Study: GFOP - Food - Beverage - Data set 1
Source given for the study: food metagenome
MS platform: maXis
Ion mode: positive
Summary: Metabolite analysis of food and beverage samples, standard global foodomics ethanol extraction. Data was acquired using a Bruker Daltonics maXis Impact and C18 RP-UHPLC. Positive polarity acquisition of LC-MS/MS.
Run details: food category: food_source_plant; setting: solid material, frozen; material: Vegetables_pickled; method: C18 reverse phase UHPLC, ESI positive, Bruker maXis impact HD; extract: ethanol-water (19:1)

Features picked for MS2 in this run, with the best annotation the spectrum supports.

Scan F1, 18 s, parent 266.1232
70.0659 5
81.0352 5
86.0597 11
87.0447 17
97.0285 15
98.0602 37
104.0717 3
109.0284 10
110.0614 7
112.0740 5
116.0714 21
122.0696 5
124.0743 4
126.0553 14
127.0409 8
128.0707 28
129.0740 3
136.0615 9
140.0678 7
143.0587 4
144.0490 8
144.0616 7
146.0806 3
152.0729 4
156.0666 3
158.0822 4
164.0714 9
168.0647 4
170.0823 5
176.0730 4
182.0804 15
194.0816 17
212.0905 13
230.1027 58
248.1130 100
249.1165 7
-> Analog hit: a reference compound | O=CC(NCC(O)C(O)CO)C(O)C(O)C(O)CO | [M+H]+ | delta -18.0106 | -H2O. Ion formula C10H20NO7+. The link is tentative.
Peaks:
  248.1130 C10H18NO6+ (H2O lost)
  230.1027 C10H16NO5+ (2 H2O lost)
  194.0816 C10H12NO3+ (H8O4 lost)
  182.0804 C9H12NO3+ (CH8O4 lost)
  170.0823 C8H12NO3+ (C2H8O4 lost)
  168.0647 C8H10NO3+ (C2H10O4 lost)
  164.0714 C9H10NO2+
  158.0822 C7H12NO3+
  156.0666 C7H10NO3+
  146.0806 C6H12NO3+
  128.0707 C6H10NO2+
  126.0553 C6H8NO2+
  116.0714 C5H10NO2+
  109.0284 C6H5O2+
  98.0602 C5H8NO+
  97.0285 C5H5O2+
  87.0447 C4H7O2+
  86.0597 C4H8NO+

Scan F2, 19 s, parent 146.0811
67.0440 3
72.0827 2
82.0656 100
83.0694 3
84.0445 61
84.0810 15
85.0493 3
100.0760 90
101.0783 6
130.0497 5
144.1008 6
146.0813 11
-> C6H12NO3+; most likely C6H11NO3 as [M+H]+. No structure assigned. Class: Carboxylic acids and derivatives. Confidence 0.99.
Peaks:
  146.0813 precursor
  130.0497 C5H8NO3+ (CH4 lost)
  100.0760 C5H10NO+ (CH2O2 lost)
  84.0810 C5H10N+ (CH2O3 lost)
  84.0445 C4H6NO+ (C2H6O2 lost)
  82.0656 C5H8N+ (CH2O2 + H2O lost)
Possible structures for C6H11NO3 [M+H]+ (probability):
  CN1CC(O)CC1C(=O)O 21%
  O=C(O)C1CCC(O)CN1 10%
  not listed 69%

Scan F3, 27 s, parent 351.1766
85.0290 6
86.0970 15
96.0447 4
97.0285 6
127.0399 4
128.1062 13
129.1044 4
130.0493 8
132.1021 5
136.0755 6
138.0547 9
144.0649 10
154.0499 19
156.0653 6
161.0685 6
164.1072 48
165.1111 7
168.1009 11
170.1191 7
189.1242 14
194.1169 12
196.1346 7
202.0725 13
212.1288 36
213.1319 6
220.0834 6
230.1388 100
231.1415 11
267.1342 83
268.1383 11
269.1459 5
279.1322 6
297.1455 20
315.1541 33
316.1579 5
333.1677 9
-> C14H27N2O8+; most likely C14H26N2O8 as [M+H]+. No structure assigned. Class: Carboxylic acids and derivatives. Confidence 0.99.
Peaks:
  333.1677 C14H25N2O7+ (H2O lost)
  315.1541 C14H23N2O6+ (2 H2O lost)
  297.1455 C14H21N2O5+ (3 H2O lost)
  267.1342 C13H19N2O4+ (CH8O4 lost)
  230.1388 C11H20NO4+
  212.1288 C11H18NO3+
  194.1169 C11H16NO2+
  189.1242 C8H17N2O3+
  164.1072 C10H14NO+
  156.0653 C7H10NO3+
  154.0499 C7H8NO3+
  144.0649 C6H10NO3+
  138.0547 C7H8NO2+
  136.0755 C8H10NO+
  132.1021 C6H14NO2+
  130.0493 C5H8NO3+
  128.1062 C7H14NO+
  127.0399 C6H7O3+
  97.0285 C5H5O2+
  96.0447 C5H6NO+
  86.0970 C5H12N+
  85.0290 C4H5O2+
Possible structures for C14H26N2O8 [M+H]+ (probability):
  CC(C)CC(NCC(=O)C(O)C(O)C(O)CO)C(=O)NCC(=O)O (in silico) 10%
  CCC(C)C(NCC(=O)C(O)C(O)C(O)CO)C(=O)NCC(=O)O (in silico) 4%
  not listed 86%

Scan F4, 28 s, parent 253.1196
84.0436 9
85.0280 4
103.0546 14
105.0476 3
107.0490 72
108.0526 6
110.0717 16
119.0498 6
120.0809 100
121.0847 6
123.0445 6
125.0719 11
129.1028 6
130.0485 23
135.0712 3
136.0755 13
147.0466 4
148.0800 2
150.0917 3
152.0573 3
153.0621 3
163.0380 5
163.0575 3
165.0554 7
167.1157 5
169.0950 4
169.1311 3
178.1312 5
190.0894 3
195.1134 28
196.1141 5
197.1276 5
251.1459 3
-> C12H17N2O4+; most likely C12H16N2O4 as [M+H]+. No structure assigned. Confidence 0.96.
Peaks:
  197.1276 C10H17N2O2+ (C2O2 lost)
  195.1134 C10H15N2O2+ (C2H2O2 lost)
  165.0554 C9H9O3+ (C3H8N2O lost)
  136.0755 C8H10NO+
  129.1028 C6H13N2O+
  125.0719 C6H9N2O+
  123.0445 C7H7O2+
  120.0809 C8H10N+
  119.0498 C8H7O+
  107.0490 C7H7O+
  103.0546 C8H7+
  84.0436 C4H6NO+

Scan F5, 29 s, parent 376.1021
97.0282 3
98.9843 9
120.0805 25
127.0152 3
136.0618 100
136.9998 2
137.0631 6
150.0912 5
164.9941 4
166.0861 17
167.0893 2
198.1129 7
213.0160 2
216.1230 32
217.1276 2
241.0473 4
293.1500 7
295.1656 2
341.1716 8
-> C12H19N5O7P+; most likely C12H18N5O7P as [M+H]+. No structure assigned. Class: Purine nucleotides. Confidence 0.92.
Peaks:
  216.1230 C10H18NO4+
  198.1129 C10H16NO3+
  136.0618 C5H6N5+
  120.0805 C8H10N+
  98.9843 H4O4P+
Possible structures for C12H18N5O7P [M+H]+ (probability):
  CCOP(=O)(O)OC1C(CO)OC(n2cnc3c(N)ncnc32)C1O (in silico) 13%
  CCOP(=O)(O)OC1C(O)C(CO)OC1n1cnc2c(N)ncnc21 (in silico) 7%
  not listed 80%
